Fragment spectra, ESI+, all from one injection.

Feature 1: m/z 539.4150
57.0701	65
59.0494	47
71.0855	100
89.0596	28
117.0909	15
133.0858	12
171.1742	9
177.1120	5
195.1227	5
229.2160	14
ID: Main product ions: 229.2160 C14H29O2+, 117.0909 C6H13O2+, 89.0596 C4H9O2+, 71.0855 C5H11+, 59.0494 C3H7O+, 57.0701 C4H9+. The ion is C28H59O9+. RT = 427 s

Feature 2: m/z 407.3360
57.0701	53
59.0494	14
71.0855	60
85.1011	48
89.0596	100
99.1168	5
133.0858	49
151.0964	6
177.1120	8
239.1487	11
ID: Assigned ions: 239.1487 C10H23O6+, 151.0964 C6H15O4+, 99.1168 C7H15+, 85.1011 C6H13+, 71.0855 C5H11+, 57.0701 C4H9+. C22H46O6, seen as [M+H]+. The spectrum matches Laureth-5, C(O)COCCOCCOCCOCCOCCCCCCCCCCCC (MSI level 2). Chain isomers are possible. RT = 441 s

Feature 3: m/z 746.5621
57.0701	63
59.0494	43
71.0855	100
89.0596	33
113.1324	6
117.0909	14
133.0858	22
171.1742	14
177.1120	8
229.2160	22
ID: Assigned ions: 71.0855 C5H11+, 59.0494 C3H7O+, 57.0701 C4H9+. C37H80NO13+; most likely C37H76O13 as [M+NH4]+. No structure assigned. Likely class: Organooxygen compounds. RT = 441 s.
Candidates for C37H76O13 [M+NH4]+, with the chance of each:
  CCCCCCCCOCC(C)OCC(C)OCC(C)OCC(C)OCC(C)OCCOCCOCCOCCOCCOCCOCCO (in silico), p=16%
  CCCCCCCCCCCCCOCCOCCOCCOCCOCCOCCOCCOCCOCCOCCOCCOCCO, p=3%
  not listed, p=81%

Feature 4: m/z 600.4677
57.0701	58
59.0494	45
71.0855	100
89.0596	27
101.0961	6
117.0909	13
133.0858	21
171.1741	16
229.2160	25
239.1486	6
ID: Assigned ions: 89.0596 C4H9O2+, 71.0855 C5H11+, 59.0494 C3H7O+, 57.0701 C4H9+. C30H66NO10+; most likely C30H62O10 as [M+NH4]+. No structure assigned. RT = 424 s.
Candidates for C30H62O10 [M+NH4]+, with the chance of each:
  CCCCCCCCOCC(C)OCC(C)OCC(C)OCC(C)OCCOCCOCCOCCOCCO (in silico), p=16%
  Polidocanol, CCCCCCCCCCCCOCCOCCOCCOCCOCCOCCOCCOCCOCCO, p=3%
  not listed, p=81%

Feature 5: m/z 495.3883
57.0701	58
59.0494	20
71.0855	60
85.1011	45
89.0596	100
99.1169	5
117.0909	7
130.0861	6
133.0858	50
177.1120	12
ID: Assigned ions: 133.0858 C6H13O3+, 89.0596 C4H9O2+, 71.0855 C5H11+, 57.0701 C4H9+. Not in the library, but it fragments like Laureth-5 (CCCCCCCCCCCCOCCOCCOCCOCCOCCO) offset by +88.0524 = +C4H8O2. (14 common, 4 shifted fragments) Formula C26H54O8, [M+H]+. The scaffold is a hypothesis. RT = 439 s

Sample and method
Source given for the study: built environment
MS platform: Q Exactive
Surface location: garbage_can
Material: metal surface swab
Method: C18 positive ESI Q Exactive Plus
Setting: office building
Extract: 50% ethanol
Title: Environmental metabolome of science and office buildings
